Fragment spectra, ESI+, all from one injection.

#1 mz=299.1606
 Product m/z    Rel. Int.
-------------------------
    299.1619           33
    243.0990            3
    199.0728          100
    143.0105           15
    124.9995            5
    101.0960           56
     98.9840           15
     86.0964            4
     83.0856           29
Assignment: [M+H]+ of C12H27O6P. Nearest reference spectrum Bis(2-butoxyethyl) hydrogen phosphate, O(CCCC)CCOP(=O)(O)OCCOCCCC; the fit is partial, so an isomer is as likely. RT = 180 s

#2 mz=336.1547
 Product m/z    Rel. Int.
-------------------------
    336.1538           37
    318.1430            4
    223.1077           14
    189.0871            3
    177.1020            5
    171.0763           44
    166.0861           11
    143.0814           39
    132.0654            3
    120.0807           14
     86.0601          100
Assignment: Likely formula C16H21N3O5 ([M+H]+, ion C16H22N3O5+). Likely class: Carboxylic acids and derivatives. RT = 76 s.
Chance of each structure for C16H21N3O5 [M+H]+: O=C(CNC(=O)C1CC(O)CN1)NC(Cc1ccccc1)C(=O)O (in silico) 0.22 | none of these 0.78

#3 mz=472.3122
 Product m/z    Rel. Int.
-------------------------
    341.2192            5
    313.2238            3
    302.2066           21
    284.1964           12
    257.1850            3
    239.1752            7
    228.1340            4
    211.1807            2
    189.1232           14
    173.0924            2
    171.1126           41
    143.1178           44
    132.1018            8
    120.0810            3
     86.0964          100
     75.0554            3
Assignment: Likely formula C22H41N5O6 ([M+H]+, ion C22H42N5O6+). RT = 165 s.
Chance of each structure for C22H41N5O6 [M+H]+: CC(C)CC(NC(=O)CNC(=O)C(CC(C)C)NC(=O)C(CC(C)C)NC(=O)CN)C(=O)O (in silico) 0.11 | none of these 0.89

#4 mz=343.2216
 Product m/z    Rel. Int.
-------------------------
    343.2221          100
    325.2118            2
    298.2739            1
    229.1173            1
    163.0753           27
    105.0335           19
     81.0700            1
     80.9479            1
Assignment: Ion C17H31N2O5+; neutral C17H30N2O5, RDBE 4; structure open. RT = 319 s

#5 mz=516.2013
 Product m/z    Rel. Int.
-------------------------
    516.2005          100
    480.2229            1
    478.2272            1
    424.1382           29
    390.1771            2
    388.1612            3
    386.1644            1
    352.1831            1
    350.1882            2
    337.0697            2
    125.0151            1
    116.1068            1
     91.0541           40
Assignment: No annotation. RT = 306 s

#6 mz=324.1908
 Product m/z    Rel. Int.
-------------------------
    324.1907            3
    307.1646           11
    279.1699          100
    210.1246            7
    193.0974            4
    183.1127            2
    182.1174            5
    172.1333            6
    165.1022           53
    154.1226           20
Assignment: Tentative composition C16H26N3O4+. RT = 159 s

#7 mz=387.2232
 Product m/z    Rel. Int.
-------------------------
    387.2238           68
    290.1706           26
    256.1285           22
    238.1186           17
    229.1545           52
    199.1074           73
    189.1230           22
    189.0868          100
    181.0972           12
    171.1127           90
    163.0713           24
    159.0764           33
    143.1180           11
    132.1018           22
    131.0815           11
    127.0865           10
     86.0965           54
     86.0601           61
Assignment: Likely formula C17H30N4O6 ([M+H]+, ion C17H31N4O6+). Likely class: Polypeptides. RT = 83 s

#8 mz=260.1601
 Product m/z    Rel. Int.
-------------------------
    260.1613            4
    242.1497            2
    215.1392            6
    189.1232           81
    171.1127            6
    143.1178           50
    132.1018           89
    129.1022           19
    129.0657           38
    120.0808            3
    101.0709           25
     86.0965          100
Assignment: Likely formula C11H21N3O4 ([M+H]+, ion C11H22N3O4+). Likely class: Polypeptides. RT = 48 s.
Chance of each structure for C11H21N3O4 [M+H]+: Ala-Gly-Leu, CC(C)CC(NC(=O)CNC(=O)C(C)N)C(=O)O 0.45 | Ala-Gly-Ile, CCC(C)C(NC(=O)CNC(=O)C(C)N)C(=O)O 0.07 | none of these 0.48

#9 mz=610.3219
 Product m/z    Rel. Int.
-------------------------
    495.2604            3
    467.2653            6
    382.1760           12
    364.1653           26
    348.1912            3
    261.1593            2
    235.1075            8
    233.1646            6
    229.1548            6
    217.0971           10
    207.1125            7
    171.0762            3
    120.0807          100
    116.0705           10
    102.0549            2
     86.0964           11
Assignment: Likely formula C32H43N5O7 ([M+H]+, ion C32H44N5O7+). Likely class: Polypeptides. RT = 177 s.
Chance of each structure for C32H43N5O7 [M+H]+: CC(C)CC(NC(=O)C(Cc1ccccc1)NC(=O)C(CO)NC(=O)C(N)Cc1ccccc1)C(=O)N1CCCC1C(=O)O (in silico) 0.14 | CCC(C)C(NC(=O)C(Cc1ccccc1)NC(=O)C(CO)NC(=O)C(N)Cc1ccccc1)C(=O)N1CCCC1C(=O)O (in silico) 0.10 | none of these 0.76

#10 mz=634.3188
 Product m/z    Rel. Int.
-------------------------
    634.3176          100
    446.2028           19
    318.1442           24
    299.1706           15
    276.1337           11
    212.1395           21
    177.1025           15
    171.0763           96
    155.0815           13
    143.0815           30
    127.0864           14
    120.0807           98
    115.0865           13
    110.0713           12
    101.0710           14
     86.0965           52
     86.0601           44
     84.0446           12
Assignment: Likely formula C29H43N7O9 ([M+H]+, ion C29H44N7O9+). Likely class: Polypeptides. RT = 138 s

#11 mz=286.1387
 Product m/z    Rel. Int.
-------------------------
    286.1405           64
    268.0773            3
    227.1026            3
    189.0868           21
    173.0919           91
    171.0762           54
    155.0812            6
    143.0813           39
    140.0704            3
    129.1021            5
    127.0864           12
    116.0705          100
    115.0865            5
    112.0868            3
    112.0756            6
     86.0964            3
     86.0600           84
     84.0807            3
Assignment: Likely formula C12H19N3O5 ([M+H]+, ion C12H20N3O5+). Likely class: Carboxylic acids and derivatives. RT = 24 s.
Chance of each structure for C12H19N3O5 [M+H]+: O=C(NCC(=O)N1CCCC1C(=O)O)C1CC(O)CN1 (in silico) 0.22 | none of these 0.78

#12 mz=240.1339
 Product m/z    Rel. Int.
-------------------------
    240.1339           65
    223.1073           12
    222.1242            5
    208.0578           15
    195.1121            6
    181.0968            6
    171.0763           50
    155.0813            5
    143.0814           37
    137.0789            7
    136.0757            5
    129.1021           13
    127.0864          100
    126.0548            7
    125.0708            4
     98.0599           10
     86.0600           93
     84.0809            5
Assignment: The ion is C11H18N3O3+. Likely class: Carboxylic acids and derivatives. RT = 28 s

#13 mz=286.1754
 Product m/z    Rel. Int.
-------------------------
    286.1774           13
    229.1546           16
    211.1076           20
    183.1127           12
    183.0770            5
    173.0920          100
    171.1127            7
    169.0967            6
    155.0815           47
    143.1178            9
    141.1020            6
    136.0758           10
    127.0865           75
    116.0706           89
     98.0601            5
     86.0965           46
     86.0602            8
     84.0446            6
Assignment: Likely formula C13H23N3O4 ([M+H]+, ion C13H24N3O4+). RT = 52 s.
Chance of each structure for C13H23N3O4 [M+H]+: CC(C)CC(N)C(=O)NCC(=O)N1CCCC1C(=O)O 0.21 | Gly-Leu-Pro, CC(C)CC(NC(=O)CN)C(=O)N1CCCC1C(=O)O 0.12 | Ile-Gly-Pro, CCC(C)C(N)C(=O)NCC(=O)N1CCCC1C(=O)O 0.05 | none of these 0.62

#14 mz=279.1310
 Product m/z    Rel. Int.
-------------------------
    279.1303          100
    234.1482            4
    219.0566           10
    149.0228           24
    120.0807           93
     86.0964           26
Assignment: The ion is C12H20N2NaO4+. Likely class: Carboxylic acids and derivatives. This ion alone may not settle the call. RT = 142 s

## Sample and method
Organism or sample type: Homo sapiens
MS platform: Q Exactive
Study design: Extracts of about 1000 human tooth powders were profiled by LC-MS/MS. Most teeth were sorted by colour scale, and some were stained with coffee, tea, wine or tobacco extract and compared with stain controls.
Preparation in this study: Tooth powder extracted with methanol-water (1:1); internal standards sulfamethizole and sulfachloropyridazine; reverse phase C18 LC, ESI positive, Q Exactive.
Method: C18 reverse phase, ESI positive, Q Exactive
Material: tooth powder
Clinical group: no disease reported
Extract: methanol-water (1:1)
Title: phase2 1000 teeth
